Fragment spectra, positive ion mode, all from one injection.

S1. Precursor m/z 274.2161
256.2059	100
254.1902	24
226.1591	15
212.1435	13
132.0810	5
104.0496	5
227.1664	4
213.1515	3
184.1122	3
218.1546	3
Best ion formula, uncertain: C18H28NO+. Retention 10.5 min.
Annotated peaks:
104.0496 C7H6N+
132.0810 C9H10N+
212.1435 C15H18N+ loss of C3H10O
226.1591 C16H20N+ loss of C2H8O
256.2059 C18H26N+ loss of H2O

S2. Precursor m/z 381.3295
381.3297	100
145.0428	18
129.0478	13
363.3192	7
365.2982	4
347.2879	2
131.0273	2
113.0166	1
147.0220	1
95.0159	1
Unassigned. Retention 10.1 min.

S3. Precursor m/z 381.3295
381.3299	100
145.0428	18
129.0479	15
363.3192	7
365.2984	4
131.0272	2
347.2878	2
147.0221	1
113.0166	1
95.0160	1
No annotation. Retention 10.3 min.

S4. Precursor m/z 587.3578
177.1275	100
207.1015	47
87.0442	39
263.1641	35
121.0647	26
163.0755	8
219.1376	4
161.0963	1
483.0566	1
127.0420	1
C34H50O8, [M+H]+, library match (level 2). SMILES Cc1cc(CCC(=O)OCCOCCOCCOC(=O)CCc2cc(C)c(O)c(C(C)(C)C)c2)cc(C(C)(C)C)c1O. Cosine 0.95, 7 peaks. Retention 10.7 min.
Annotated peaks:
87.0442 C4H7O2+
121.0647 C8H9O+
163.0755 C10H11O2+
177.1275 C12H17O+ (*Cc1cc(C)c(O)c(C(C)(C)C)c1)
207.1015 C12H15O3+
219.1376 C14H19O2+ (*C(=O)CCc1cc(C)c(O)c(C(C)(C)C)c1)
263.1641 C16H23O3+ (*CCOC(=O)CCc1cc(C)c(O)c(C(C)(C)C)c1)

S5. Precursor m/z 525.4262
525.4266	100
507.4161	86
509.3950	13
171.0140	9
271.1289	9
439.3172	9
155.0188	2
Formula only (level 4): C30H56N2O5, [M+H]+. Retention 12.0 min.
Annotated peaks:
271.1289 C12H19N2O5+
439.3172 C24H43N2O5+ loss of C6H14
507.4161 C30H55N2O4+ loss of H2O
509.3950 C29H53N2O5+ loss of CH4
525.4266 C30H57N2O5+ (precursor)

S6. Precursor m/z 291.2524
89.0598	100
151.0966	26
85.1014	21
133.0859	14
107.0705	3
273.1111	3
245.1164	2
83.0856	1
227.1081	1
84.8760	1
Likely formula C16H34O4 ([M+H]+, ion C16H35O4+). Retention 10.4 min.
Possible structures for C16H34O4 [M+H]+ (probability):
2-[2-(2-decoxyethoxy)ethoxy]ethanol, CCCCCCCCCCOCCOCCOCCO (0.30)
2-[2-[2-(8-methylnonoxy)ethoxy]ethoxy]ethanol, CC(C)CCCCCCCOCCOCCOCCO (0.16)
2-[2-[2-(7-methylnonoxy)ethoxy]ethoxy]ethanol, CCC(C)CCCCCCOCCOCCOCCO (0.06)
2-[2-[2-(3-methylnonoxy)ethoxy]ethoxy]ethanol, CCCCCCC(C)CCOCCOCCOCCO (0.06)
something else (0.42)
Annotated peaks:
85.1014 C6H13+
151.0966 C6H15O4+

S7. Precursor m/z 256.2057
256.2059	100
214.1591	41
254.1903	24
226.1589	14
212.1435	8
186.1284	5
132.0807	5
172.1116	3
The ion is C18H26N+. Retention 10.5 min.
Annotated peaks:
132.0807 C9H10N+
172.1116 C12H14N+ loss of C6H12
186.1284 C13H16N+ loss of C5H10
212.1435 C15H18N+ loss of C3H8
214.1591 C15H20N+ loss of C3H6
226.1589 C16H20N+ loss of C2H6
256.2059 C18H26N+ (precursor)

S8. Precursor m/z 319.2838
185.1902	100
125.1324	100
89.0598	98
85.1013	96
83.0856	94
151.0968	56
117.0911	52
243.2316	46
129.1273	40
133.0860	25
The ion is C18H39O4+. Class: Organooxygen compounds. Retention 10.7 min.
Annotated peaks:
83.0856 C6H11+
85.1013 C6H13+
117.0911 C6H13O2+
125.1324 C9H17+
129.1273 C8H17O+
151.0968 C6H15O4+
185.1902 C12H25O+
243.2316 C15H31O2+ loss of C3H8O2

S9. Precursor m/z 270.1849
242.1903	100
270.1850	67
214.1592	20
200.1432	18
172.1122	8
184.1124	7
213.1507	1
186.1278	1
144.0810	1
Likely formula C18H23NO ([M+H]+, ion C18H24NO+). Retention 10.6 min.
Annotated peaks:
172.1122 C12H14N+ loss of C6H10O
184.1124 C13H14N+ loss of C5H10O
200.1432 C14H18N+ loss of C4H6O
214.1592 C15H20N+ loss of C3H4O
242.1903 C17H24N+ loss of CO
270.1850 C18H24NO+ (precursor)

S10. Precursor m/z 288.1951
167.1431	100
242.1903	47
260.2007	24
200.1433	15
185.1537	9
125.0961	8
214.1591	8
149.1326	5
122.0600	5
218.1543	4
The ion is C18H26NO2+. Retention 9.9 min.
Annotated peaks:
122.0600 C7H8NO+
125.0961 C8H13O+
149.1326 C11H17+
167.1431 C11H19O+
185.1537 C11H21O2+
200.1433 C14H18N+ loss of C4H8O2
214.1591 C15H20N+ loss of C3H6O2
218.1543 C14H20NO+ loss of C4H6O
242.1903 C17H24N+ loss of CH2O2
260.2007 C17H26NO+ loss of CO

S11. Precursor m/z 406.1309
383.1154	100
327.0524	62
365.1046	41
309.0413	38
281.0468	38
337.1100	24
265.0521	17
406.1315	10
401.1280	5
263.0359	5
Unassigned. Retention 9.3 min.

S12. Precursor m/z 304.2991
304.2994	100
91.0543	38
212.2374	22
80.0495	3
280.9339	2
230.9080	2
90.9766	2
Benzododecinium, CCCCCCCCCCCC[N+](C)(C)Cc1ccccc1 or a close isomer (C21H38N, [M]+). Class: Benzene and substituted derivatives. Retention 10.3 min.
Possible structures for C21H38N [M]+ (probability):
Benzododecinium, CCCCCCCCCCCC[N+](C)(C)Cc1ccccc1 (0.97)
something else (0.03)
Annotated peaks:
80.0495 C5H6N+
91.0543 C7H7+
212.2374 C14H30N+ loss of C7H8
304.2994 C21H38N+ (precursor)

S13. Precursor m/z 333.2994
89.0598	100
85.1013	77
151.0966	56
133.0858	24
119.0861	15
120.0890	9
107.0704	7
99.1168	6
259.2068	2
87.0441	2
The ion is C19H41O4+. Class: Organooxygen compounds. Retention 10.9 min.
Annotated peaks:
85.1013 C6H13+
99.1168 C7H15+
107.0704 C4H11O3+
119.0861 C9H11+
151.0966 C6H15O4+

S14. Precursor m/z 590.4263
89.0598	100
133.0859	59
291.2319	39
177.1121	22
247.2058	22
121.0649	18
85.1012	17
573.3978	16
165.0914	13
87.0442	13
The ion is C31H60NO9+. Retention 10.7 min.
Annotated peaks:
85.1012 C6H13+
87.0442 C4H7O2+
121.0649 C8H9O+
165.0914 C10H13O2+
247.2058 C17H27O+
291.2319 C19H31O2+
573.3978 C31H57O9+ loss of NH3

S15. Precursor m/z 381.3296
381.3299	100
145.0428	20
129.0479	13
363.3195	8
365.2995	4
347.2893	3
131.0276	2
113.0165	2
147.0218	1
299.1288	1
Not annotated. Retention 9.5 min.

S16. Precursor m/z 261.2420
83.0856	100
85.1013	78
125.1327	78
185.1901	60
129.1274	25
Best ion formula, uncertain: C15H33O3+. Retention 10.4 min.
Annotated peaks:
83.0856 C6H11+
85.1013 C6H13+
125.1327 C9H17+
129.1274 C8H17O+
185.1901 C12H25O+ loss of C3H8O2

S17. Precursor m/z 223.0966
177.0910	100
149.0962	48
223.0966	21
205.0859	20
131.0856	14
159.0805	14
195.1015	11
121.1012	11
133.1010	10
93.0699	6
Likely formula C12H14O4 ([M+H]+, ion C12H15O4+). Retention 14.1 min.
Annotated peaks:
93.0699 C7H9+
121.1012 C9H13+
131.0856 C10H11+ loss of C2H4O4
133.1010 C10H13+ loss of C2H2O4
149.0962 C10H13O+ loss of C2H2O3
159.0805 C11H11O+ loss of CH2O2 + H2O
177.0910 C11H13O2+ loss of CH2O2
195.1015 C11H15O3+ loss of CO
205.0859 C12H13O3+ loss of H2O
223.0966 C12H15O4+ (precursor)

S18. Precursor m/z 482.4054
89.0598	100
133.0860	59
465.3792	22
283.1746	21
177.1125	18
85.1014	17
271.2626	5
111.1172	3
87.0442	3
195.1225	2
Likely formula C25H52O7 ([M+NH4]+, ion C25H56NO7+). Retention 11.1 min.
Possible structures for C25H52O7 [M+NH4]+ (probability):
CCCCCCCCCCCCCOCCOCCOCCOCCOCCOCCO (0.30)
CC(C)CCCCCCCCCCOCCOCCOCCOCCOCCOCCO (0.09)
something else (0.61)
Annotated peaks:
85.1014 C6H13+
283.1746 C12H27O7+
465.3792 C25H53O7+ loss of NH3

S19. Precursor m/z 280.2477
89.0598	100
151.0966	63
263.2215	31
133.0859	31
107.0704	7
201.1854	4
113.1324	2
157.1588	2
Likely formula C14H30O4 ([M+NH4]+, ion C14H34NO4+). Retention 9.5 min.
Possible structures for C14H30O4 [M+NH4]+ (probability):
2-[2-(2-octoxyethoxy)ethoxy]ethanol, CCCCCCCCOCCOCCOCCO (0.43)
something else (0.57)
Annotated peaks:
107.0704 C4H11O3+
151.0966 C6H15O4+
263.2215 C14H31O4+ loss of NH3

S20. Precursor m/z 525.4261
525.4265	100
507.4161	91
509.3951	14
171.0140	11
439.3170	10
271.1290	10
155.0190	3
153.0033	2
Formula only (level 4): C30H56N2O5, [M+H]+. Retention 10.7 min.
Annotated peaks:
271.1290 C12H19N2O5+
439.3170 C24H43N2O5+ loss of C6H14
507.4161 C30H55N2O4+ loss of H2O
509.3951 C29H53N2O5+ loss of CH4
525.4265 C30H57N2O5+ (precursor)

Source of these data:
Source given for the study: environmental samples
MS platform: Q Exactive
Extract: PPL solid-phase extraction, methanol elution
Material: seawater dissolved organic matter
Method: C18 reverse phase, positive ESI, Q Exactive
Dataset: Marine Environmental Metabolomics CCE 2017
